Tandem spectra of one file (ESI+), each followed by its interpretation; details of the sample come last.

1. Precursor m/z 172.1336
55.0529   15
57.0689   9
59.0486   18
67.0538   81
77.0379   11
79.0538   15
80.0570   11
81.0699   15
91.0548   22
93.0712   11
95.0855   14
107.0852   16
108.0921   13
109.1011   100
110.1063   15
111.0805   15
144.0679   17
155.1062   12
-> Ion formula C9H18NO2+; adduct and structure open. Observed at 1069 s.

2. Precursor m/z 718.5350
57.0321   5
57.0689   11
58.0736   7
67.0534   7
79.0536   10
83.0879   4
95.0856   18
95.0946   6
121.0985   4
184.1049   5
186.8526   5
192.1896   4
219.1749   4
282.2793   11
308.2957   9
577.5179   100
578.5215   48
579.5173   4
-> PE 34:1, C39H76NO8P, [M+H]+; phosphatidylethanolamine by its class-specific fragments. Observed at 887 s.

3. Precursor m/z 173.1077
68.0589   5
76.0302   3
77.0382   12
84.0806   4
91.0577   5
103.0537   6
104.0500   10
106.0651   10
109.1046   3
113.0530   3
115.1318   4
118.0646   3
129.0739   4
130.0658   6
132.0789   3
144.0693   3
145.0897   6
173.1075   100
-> Ion formula C11H13N2+; adduct and structure open. Observed at 1337 s.

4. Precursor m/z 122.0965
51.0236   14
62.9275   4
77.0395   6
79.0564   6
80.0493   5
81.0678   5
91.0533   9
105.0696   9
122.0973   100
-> Ion formula C8H12N+; adduct and structure open. Observed at 1359 s.

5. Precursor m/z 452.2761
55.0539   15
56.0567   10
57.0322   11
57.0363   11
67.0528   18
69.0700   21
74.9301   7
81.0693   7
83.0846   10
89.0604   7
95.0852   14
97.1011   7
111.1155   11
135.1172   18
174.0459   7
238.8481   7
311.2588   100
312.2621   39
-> lysophosphatidylethanolamine; LPE 16:1; C21H42NO7P; [M+H]+. Observed at 904 s.

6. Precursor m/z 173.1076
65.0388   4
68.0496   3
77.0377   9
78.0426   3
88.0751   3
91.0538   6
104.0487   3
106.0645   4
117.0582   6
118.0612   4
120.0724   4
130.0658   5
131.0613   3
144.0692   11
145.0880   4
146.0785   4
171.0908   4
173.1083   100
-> Ion formula C11H13N2+; adduct and structure open. Observed at 1363 s.

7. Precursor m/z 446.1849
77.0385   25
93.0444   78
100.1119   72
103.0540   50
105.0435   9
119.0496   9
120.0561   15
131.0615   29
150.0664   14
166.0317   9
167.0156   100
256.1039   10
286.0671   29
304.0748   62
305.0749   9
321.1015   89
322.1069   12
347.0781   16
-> Likely formula C21H27N5O4S ([M+H]+, ion C21H28N5O4S+). Likely class: Benzene and substituted derivatives. Observed at 739 s.

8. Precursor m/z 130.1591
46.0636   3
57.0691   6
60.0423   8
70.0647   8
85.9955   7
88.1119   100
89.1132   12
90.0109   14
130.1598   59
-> Ion formula C8H20N+; adduct and structure open. Likely class: Organonitrogen compounds. Observed at 1332 s.

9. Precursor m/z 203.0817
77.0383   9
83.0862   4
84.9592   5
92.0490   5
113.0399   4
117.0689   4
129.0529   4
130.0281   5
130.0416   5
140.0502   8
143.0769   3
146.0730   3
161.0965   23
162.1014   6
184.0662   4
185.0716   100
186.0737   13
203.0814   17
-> Likely formula C11H10N2O2 ([M+H]+, ion C11H11N2O2+). Observed at 794 s.
Ranked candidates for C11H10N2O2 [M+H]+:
  Vasicinone, O=c1c2ccccc2nc2n1CCC2O, p=0.22
  N-(5-methyl-1,2-oxazol-3-yl)benzamide, Cc1cc(NC(=O)c2ccccc2)no1, p=0.05
  5-(hydroxymethyl)-2-phenyl-1H-pyrimidin-6-one, O=c1[nH]c(-c2ccccc2)ncc1CO, p=0.03
  other, p=0.70

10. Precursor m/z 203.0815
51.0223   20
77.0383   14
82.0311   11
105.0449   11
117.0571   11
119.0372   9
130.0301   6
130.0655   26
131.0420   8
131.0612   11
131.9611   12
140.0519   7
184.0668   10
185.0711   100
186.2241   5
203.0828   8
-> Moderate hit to Vasicinone, O=c1c2ccccc2nc2n1CCC2O; C11H10N2O2 as [M+H]+. The formula is firmer than the structure. (Organoheterocyclic compounds > Diazanaphthalenes). Observed at 1555 s.

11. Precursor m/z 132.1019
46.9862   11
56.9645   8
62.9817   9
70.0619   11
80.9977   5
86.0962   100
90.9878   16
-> Likely formula C6H13NO2 ([M+H]+, ion C6H14NO2+). Likely class: Carboxylic acids and derivatives. Observed at 599 s.
Ranked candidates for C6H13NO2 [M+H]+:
  Isoleucine, CCC(C)C(N)C(=O)O, p=0.17
  N-Methylvaline, CNC(C(=O)O)C(C)C, p=0.03
  other, p=0.80

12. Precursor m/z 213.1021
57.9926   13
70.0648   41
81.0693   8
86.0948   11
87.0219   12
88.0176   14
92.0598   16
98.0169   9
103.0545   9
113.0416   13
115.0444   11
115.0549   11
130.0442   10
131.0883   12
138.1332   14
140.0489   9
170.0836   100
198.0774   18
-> Likely formula C13H12N2O ([M+H]+, ion C13H13N2O+). Observed at 592 s.
Ranked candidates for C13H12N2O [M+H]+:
  Harmine, COc1ccc2c(c1)[nH]c1c(C)nccc12, p=0.34
  6-Methoxyharman, COc1ccc2[nH]c3c(C)nccc3c2c1, p=0.12
  7-methoxy-1-methyl-2H-pyrido[3,4-b]indole, COc1ccc2c3cc[nH]c(C)c-3nc2c1, p=0.06
  other, p=0.48

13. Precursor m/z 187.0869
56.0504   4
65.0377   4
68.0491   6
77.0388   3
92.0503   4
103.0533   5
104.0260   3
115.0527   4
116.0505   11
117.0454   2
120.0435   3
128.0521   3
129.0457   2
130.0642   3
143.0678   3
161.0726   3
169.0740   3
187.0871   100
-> Likely formula C11H10N2O ([M+H]+, ion C11H11N2O+). Observed at 1405 s.
Ranked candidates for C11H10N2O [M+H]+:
  Deoxyvasicinone, O=c1c2ccccc2nc2n1CCC2, p=0.43
  other, p=0.57

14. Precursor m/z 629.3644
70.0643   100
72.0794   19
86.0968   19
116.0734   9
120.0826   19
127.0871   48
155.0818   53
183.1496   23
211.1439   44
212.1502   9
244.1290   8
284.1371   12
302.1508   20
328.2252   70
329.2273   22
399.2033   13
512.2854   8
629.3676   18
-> Likely formula C32H48N6O7 ([M+H]+, ion C32H49N6O7+). Likely class: Polypeptides. Observed at 582 s.
Ranked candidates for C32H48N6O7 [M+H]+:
  CCC(C)C(NC(=O)C1CCCN1C(=O)C(Cc1ccccc1)NC(=O)C1CCCN1C(=O)CN)C(=O)NC(C(=O)O)C(C)C, p=0.44
  CC(C)CC(NC(=O)C1CCCN1C(=O)C(Cc1ccccc1)NC(=O)C1CCCN1C(=O)CN)C(=O)NC(C(=O)O)C(C)C (in silico), p=0.07
  other, p=0.49

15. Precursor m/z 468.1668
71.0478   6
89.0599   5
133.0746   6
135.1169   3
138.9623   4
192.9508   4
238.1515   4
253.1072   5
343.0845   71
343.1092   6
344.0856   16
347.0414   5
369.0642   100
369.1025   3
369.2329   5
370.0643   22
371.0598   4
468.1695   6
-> Likely formula C21H27N5O4S ([M+Na]+, ion C21H27N5NaO4S+). Likely class: Benzene and substituted derivatives. Observed at 741 s.

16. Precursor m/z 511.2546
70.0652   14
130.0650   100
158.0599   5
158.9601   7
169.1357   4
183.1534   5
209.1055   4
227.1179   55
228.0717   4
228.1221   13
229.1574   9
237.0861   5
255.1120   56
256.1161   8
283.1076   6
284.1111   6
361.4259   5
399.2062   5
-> Likely formula C27H34N4O6 ([M+H]+, ion C27H35N4O6+). Observed at 662 s.

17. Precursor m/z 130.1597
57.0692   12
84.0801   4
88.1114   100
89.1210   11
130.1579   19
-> Ion formula C8H20N+; adduct and structure open. Likely class: Organonitrogen compounds. Observed at 1227 s.

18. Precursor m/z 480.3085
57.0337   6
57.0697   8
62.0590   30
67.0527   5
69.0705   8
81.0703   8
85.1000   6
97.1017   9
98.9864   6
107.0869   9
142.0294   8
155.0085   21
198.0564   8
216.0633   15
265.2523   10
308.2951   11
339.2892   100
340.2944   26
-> Lipid: LPE 18:1 (C23H46NO7P, [M+H]+). Double-bond position and branching are not determined. Observed at 1025 s.

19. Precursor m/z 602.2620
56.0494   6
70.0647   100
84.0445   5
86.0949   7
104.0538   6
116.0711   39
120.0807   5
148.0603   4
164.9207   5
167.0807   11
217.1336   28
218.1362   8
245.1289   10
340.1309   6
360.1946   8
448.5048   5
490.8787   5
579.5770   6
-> Likely formula C29H39N5O7S ([M+H]+, ion C29H40N5O7S+). Likely class: Polypeptides. Observed at 599 s.
Ranked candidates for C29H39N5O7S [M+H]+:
  CSCCC(NC(=O)C1CCC(=O)N1)C(=O)N1CCCC1C(=O)NC(Cc1ccccc1)C(=O)N1CCCC1C(=O)O (in silico), p=0.21
  other, p=0.79

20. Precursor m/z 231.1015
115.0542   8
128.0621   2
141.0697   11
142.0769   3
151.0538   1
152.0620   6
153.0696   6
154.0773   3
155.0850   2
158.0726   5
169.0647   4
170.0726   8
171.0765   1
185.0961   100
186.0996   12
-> Ion formula C14H15O3+; adduct and structure open. Likely class: Naphthalenes. Observed at 756 s.

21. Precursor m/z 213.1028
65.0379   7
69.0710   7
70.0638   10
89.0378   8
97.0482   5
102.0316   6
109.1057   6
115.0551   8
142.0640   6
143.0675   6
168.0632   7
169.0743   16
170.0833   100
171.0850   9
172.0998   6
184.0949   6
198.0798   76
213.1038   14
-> Likely formula C13H12N2O ([M+H]+, ion C13H13N2O+). Observed at 707 s.
Ranked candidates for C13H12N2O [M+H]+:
  Harmine, COc1ccc2c(c1)[nH]c1c(C)nccc12, p=0.25
  6-Methoxyharman, COc1ccc2[nH]c3c(C)nccc3c2c1, p=0.10
  other, p=0.65

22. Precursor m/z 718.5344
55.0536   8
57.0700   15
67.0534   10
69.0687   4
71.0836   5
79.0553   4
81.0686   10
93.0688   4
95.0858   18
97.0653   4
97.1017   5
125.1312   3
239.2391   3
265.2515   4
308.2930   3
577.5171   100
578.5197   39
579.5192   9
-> phosphatidylethanolamine; PE 34:1; C39H76NO8P; [M+H]+. Observed at 939 s.

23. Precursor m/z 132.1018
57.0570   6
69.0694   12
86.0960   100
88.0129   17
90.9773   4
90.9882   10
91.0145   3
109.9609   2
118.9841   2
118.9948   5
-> Likely formula C6H13NO2 ([M+H]+, ion C6H14NO2+). Likely class: Carboxylic acids and derivatives. Observed at 717 s.
Ranked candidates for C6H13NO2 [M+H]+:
  Leucine, CC(C)CC(N)C(=O)O, p=0.33
  Isoleucine, CCC(C)C(N)C(=O)O, p=0.04
  other, p=0.63

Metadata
Species: Pseudomonas aeruginosa
Mass spectrometer: timsTOF Pro
Sample: extract: methanol; strain: isolate F1959; time: grown to OD600 about 2; medium: LB medium; method: reversed-phase C18 LC-MS, ESI positive, timsTOF Pro; material: bacterial cell pellet
Title: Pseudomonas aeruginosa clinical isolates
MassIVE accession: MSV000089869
